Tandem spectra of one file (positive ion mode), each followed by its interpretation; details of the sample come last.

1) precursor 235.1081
+++ (40-100%): 235.1080 [precursor]; 217.0975 [C12H13N2O2+]; 191.0817 [C10H11N2O2+]
++ (10-40%): 189.1024 [C11H13N2O+]; 177.0549 [C10H9O3+]; 147.0919 [C9H11N2+]
+ (0-10%): 218.1010; 192.0851; 173.0706; 161.1077 [C10H13N2+]; 145.0285 [C9H5O2+]
Interpretation: The ion is C12H15N2O3+. (p = 1.00). RT 147 s.

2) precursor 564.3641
+++ (40-100%): 133.0861 [C6H13O3+]; 89.0599 [C4H9O2+]; 86.0966; 70.0655
++ (10-40%): 177.1128 [C8H17O4+]; 129.1023; 120.0809; 116.0708; 87.0443 [C4H7O2+]; 84.0810; 72.0812
+ (0-10%): 447.3480; 187.1441; 185.1651; 166.0861 [C9H12NO2+]; 136.0758; 134.0898; 132.1022; 131.0704 [C6H11O3+]; 130.0863; 110.0715; 104.0527; 102.0550; 101.0711; 87.0554; 84.0447; 74.0604; 56.0500
Interpretation: The ion is C24H54NO13+. Likely class: Organooxygen compounds. (p = 1.00). RT 149 s.

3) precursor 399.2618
+++ (40-100%): 229.1550 [C11H21N2O3+]; 86.0966 [C5H12N+]; 70.0655 [C4H8N+]
++ (10-40%): 148.1121 [C10H14N+]; 143.1182 [C7H15N2O+]; 129.1022; 120.0809; 116.0707 [C5H10NO2+]; 84.0811 [C5H10N+]; 72.0812 [C4H10N+]
+ (0-10%): 230.1587; 188.0707 [C11H10NO2+]; 187.1082 [C8H15N2O3+]; 183.1492 [C10H19N2O+]; 180.1016 [C10H14NO2+]; 171.1133 [C8H15N2O2+]; 166.0865 [C9H12NO2+]; 156.0771 [C6H10N3O2+]; 136.0758 [C8H10NO+]; 132.1021 [C6H14NO2+]; 130.0864; 110.0715 [C5H8N3+]; 84.0445 [C4H6NO+]; 74.0604; 73.0288 [C3H5O2+]; 71.0859 [C5H11+]; 71.0689; 69.0703 [C5H9+]
Interpretation: C19H35N4O5+; most likely C19H34N4O5 as [M+H]+. No structure assigned. Likely class: Polypeptides. (p = 0.96). RT 150 s.
Chance of each structure for C19H34N4O5 [M+H]+: 7% CCC(C)C(NC(=O)CN)C(=O)NC(C(=O)N1CCCC1C(=O)O)C(C)CC (in silico); 6% CCC(C)C(NC(=O)CN)C(=O)NC(CC(C)C)C(=O)N1CCCC1C(=O)O (in silico); 87% not listed

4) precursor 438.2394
+++ (40-100%): 292.2017 [C16H26N3O2+]; 204.1021 [C12H14NO2+]; 147.0442 [C9H7O2+]
++ (10-40%): 438.2365 [precursor]; 324.1900; 293.2050; 275.1744 [C16H23N2O2+]; 221.1290 [C12H17N2O2+]; 205.1067; 120.0810; 86.0966; 84.0810; 72.0811 [C4H10N+]; 70.0655
+ (0-10%): 321.1446; 274.1909 [C16H24N3O+]; 229.1547; 218.1177; 203.1180 [C12H15N2O+]; 166.0864; 148.0476; 143.1181; 129.1022; 119.0491 [C8H7O+]; 116.0706; 110.0714; 84.0447; 74.0604
Interpretation: [M+H]+ of C25H31N3O4. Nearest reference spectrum Dicoumaroyl Spermidine, O=C(C=Cc1ccc(O)cc1)NCCCCNCCCNC(=O)C=Cc1ccc(O)cc1; the fit is partial, so an isomer is as likely. Class: Benzenoids > Benzene and substituted derivatives. RT 151 s.

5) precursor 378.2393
+++ (40-100%): 185.1651 [C10H21N2O+]; 86.0966 [C5H12N+]
++ (10-40%): 213.1600 [C11H21N2O2+]; 72.0811 [C4H10N+]
+ (0-10%): 323.1971 [C17H27N2O4+]; 265.1547; 214.1634; 200.1282; 186.1686; 166.0865 [C9H12NO2+]; 120.0809; 87.0999; 84.0810; 70.0655
Interpretation: C20H32N3O4+; most likely C20H31N3O4 as [M+H]+. No structure assigned. Likely class: Polypeptides. (p = 0.99). RT 155 s.
Chance of each structure for C20H31N3O4 [M+H]+: 44% Ile-Val-Phe, CCC(C)C(N)C(=O)NC(C(=O)NC(Cc1ccccc1)C(=O)O)C(C)C; 4% Leu-Val-Phe, CC(C)CC(N)C(=O)NC(C(=O)NC(Cc1ccccc1)C(=O)O)C(C)C; 3% Val-Ile-Phe, CCC(C)C(NC(=O)C(N)C(C)C)C(=O)NC(Cc1ccccc1)C(=O)O; 49% not listed

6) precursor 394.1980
+++ (40-100%): 201.1235 [C9H17N2O3+]; 86.0966 [C5H12N+]
++ (10-40%): 229.1183 [C10H17N2O4+]; 202.1270; 183.1132 [C9H15N2O2+]; 166.0865 [C9H12NO2+]; 120.0809; 84.0809 [C5H10N+]; 72.0811 [C4H10N+]; 70.0655 [C4H8N+]
+ (0-10%): 184.0970; 156.1019 [C8H14NO2+]; 141.1022 [C7H13N2O+]; 130.0865; 129.1025; 121.1012; 116.0709 [C5H10NO2+]; 110.0714; 95.0493 [C6H7O+]; 88.0394 [C3H6NO2+]; 85.0648 [C5H9O+]
Interpretation: C19H28N3O6+; most likely C19H27N3O6 as [M+H]+. No structure assigned. Likely class: Polypeptides. (p = 0.96). RT 156 s.
Chance of each structure for C19H27N3O6 [M+H]+: 52% Asp-Ile-Phe, CCC(C)C(NC(=O)C(N)CC(=O)O)C(=O)NC(Cc1ccccc1)C(=O)O; 7% Asp-Leu-Phe, CC(C)CC(NC(=O)C(N)CC(=O)O)C(=O)NC(Cc1ccccc1)C(=O)O; 41% not listed

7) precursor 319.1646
+++ (40-100%): 319.1653 [precursor]; 301.1540 [C17H21N2O3+]; 257.1646 [C16H21N2O+]; 86.0966 [C5H12N+]
++ (10-40%): 302.1591; 283.1409; 283.1066; 258.1687; 247.1445 [C14H19N2O2+]; 246.1353 [C14H18N2O2+•]; 241.0973 [C14H13N2O2+]; 205.0980 [C11H13N2O2+]; 196.0969 [C10H14NO3+]; 195.0876; 194.0814 [C10H12NO3+]; 188.0708 [C11H10NO2+]; 166.0864 [C9H12NO2+]; 152.0706 [C8H10NO2+]; 150.0914 [C9H12NO+]; 136.0759 [C8H10NO+]; 126.0221; 124.0759 [C7H10NO+]; 123.0440 [C7H7O2+]; 120.0810; 107.0492 [C7H7O+]; 84.0810 [C5H10N+]; 72.0811 [C4H10N+]; 70.0655 [C4H8N+]
Interpretation: Best ion formula, uncertain: C17H23N2O4+. This ion alone may not settle the call. (p = 0.76). RT 158 s.

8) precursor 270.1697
+++ (40-100%): 270.1697 [precursor]; 252.1595 [C14H22NO3+]
++ (10-40%): 253.1629; 86.0968 [C5H12N+]; 84.0810 [C5H10N+]
+ (0-10%): 234.1494; 208.1333; 158.1173 [C8H16NO2+]; 145.1013 [C11H13+]; 138.0915; 130.0861; 124.0756 [C7H10NO+]; 121.1010 [C9H13+]; 112.1118; 110.0712; 110.0601 [C6H8NO+]; 109.1014; 107.0860 [C8H11+]; 105.0697 [C8H9+]; 95.0855 [C7H11+]; 93.0699 [C7H9+]; 85.0646 [C5H9O+]; 84.0447; 83.0857; 81.0702 [C6H9+]; 72.0811 [C4H10N+]; 70.0654 [C4H8N+]; 69.0701 [C5H9+]
Interpretation: The ion is C14H24NO4+. (p = 0.99). RT 159 s.

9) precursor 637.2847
+++ (40-100%): 452.2182 [C25H30N3O5+]; 339.1349 [C19H19N2O4+]; 313.1541 [C18H21N2O3+]; 312.1445; 311.1385 [C18H19N2O3+]; 166.0865 [C9H12NO2+]; 164.0708 [C9H10NO2+]; 140.0707 [C7H10NO2+]; 86.0966 [C5H12N+]; 72.0811 [C4H10N+]; 70.0655 [C4H8N+]
++ (10-40%): 619.2777 [C33H39N4O8+]; 478.1976 [C26H28N3O6+]; 453.2228; 385.1411 [C20H21N2O6+]; 338.1242 [C16H20NO7+]; 337.1190 [C19H17N2O4+]; 313.1180 [C17H17N2O4+]; 307.1649 [C16H23N2O4+]; 297.1241 [C17H17N2O3+]; 287.1392 [C16H19N2O3+]; 174.0551 [C10H8NO2+]; 148.0758 [C9H10NO+]; 136.0758 [C8H10NO+]; 129.1026; 120.0807; 116.0707 [C5H10NO2+]; 84.0810 [C5H10N+]
Interpretation: C33H41N4O9+; most likely C33H40N4O9 as [M+H]+. No structure assigned. Likely class: Tetrapyrroles and derivatives. (p = 0.92). RT 159 s.

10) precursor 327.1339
+++ (40-100%): 281.1282 [C17H17N2O2+]; 264.1017 [C17H14NO2+]; 84.0810 [C5H10N+]
++ (10-40%): 327.1336 [precursor]; 282.1326; 265.1055; 263.1180 [C17H15N2O+]; 252.1021 [C16H14NO2+]; 236.1073 [C16H14NO+]; 212.0711 [C13H10NO2+]
+ (0-10%): 291.1950; 253.1058; 238.0865; 237.1102; 198.0549 [C12H8NO2+]; 182.0817; 148.0396 [C8H6NO2+]; 134.0965 [C9H12N+]; 130.0864; 89.0598; 86.0967; 85.0843; 70.0656 [C4H8N+]
Interpretation: C18H19N2O4+; most likely C18H18N2O4 as [M+H]+. No structure assigned. (p = 0.82). RT 159 s.
Chance of each structure for C18H18N2O4 [M+H]+: 18% NC(CCCCN1C(=O)c2cccc3cccc(c23)C1=O)C(=O)O (in silico); 82% not listed

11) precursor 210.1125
+++ (40-100%): 210.1125 [precursor]; 124.0759 [C7H10NO+]
++ (10-40%): 192.1017 [C11H14NO2+]; 164.1073 [C10H14NO+]; 149.0599 [C9H9O2+]; 105.0337 [C7H5O+]
+ (0-10%): 193.1205; 168.1022 [C9H14NO2+]; 168.0773; 167.0947; 165.0912 [C10H13O2+]; 152.0065; 151.1120 [C10H15O+]; 150.0915; 150.0661; 147.1167; 133.1012; 125.0792; 123.0805 [C8H11O+]; 121.1011; 119.0856; 107.0855; 95.0859 [C7H11+]; 95.0493 [C6H7O+]; 84.9597; 84.0811 [C5H10N+]; 81.0701; 67.0546
Interpretation: C11H16NO3+; most likely C11H15NO3 as [M+H]+. No structure assigned. (p = 0.81). RT 161 s.

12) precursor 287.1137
+++ (40-100%): 230.0927 [C12H12N3O2+]; 175.0868 [C10H11N2O+]
++ (10-40%): 273.0981 [C13H13N4O3+]; 231.0960; 186.1028 [C11H12N3+]; 176.0904
+ (0-10%): 274.1007; 257.1034 [C13H13N4O2+]; 255.0876 [C13H11N4O2+]; 243.0871; 202.0973 [C11H12N3O+]; 184.0872 [C11H10N3+]; 157.0761 [C10H9N2+]; 84.0810
Interpretation: C14H15N4O3+; most likely C14H14N4O3 as [M+H]+. No structure assigned. Likely class: Pteridines and derivatives. (p = 0.95). RT 164 s.
Chance of each structure for C14H14N4O3 [M+H]+: 32% 10-(methoxymethyl)-7,8-dimethylbenzo[g]pteridine-2,4-dione, COCn1c2nc(=O)[nH]c(=O)c-2nc2cc(C)c(C)cc21; 8% 10-(2-hydroxyethyl)-7,8-dimethylbenzo[g]pteridine-2,4-dione, Cc1cc2nc3c(=O)[nH]c(=O)nc-3n(CCO)c2cc1C; 4% COCn1c(=O)nc(O)c2nc3cc(C)c(C)cc3nc21 (in silico); 3% Cc1cc2c(cc1C)[n+]([O-])c1c(=O)n(C)c(=O)nc-1n2C; 53% not listed

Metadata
Organism: Mus musculus
Instrument: Q Exactive
Method: C18 UHPLC, Q Exactive, positive mode
Strain: C57BL/6N
Material: feces
Title: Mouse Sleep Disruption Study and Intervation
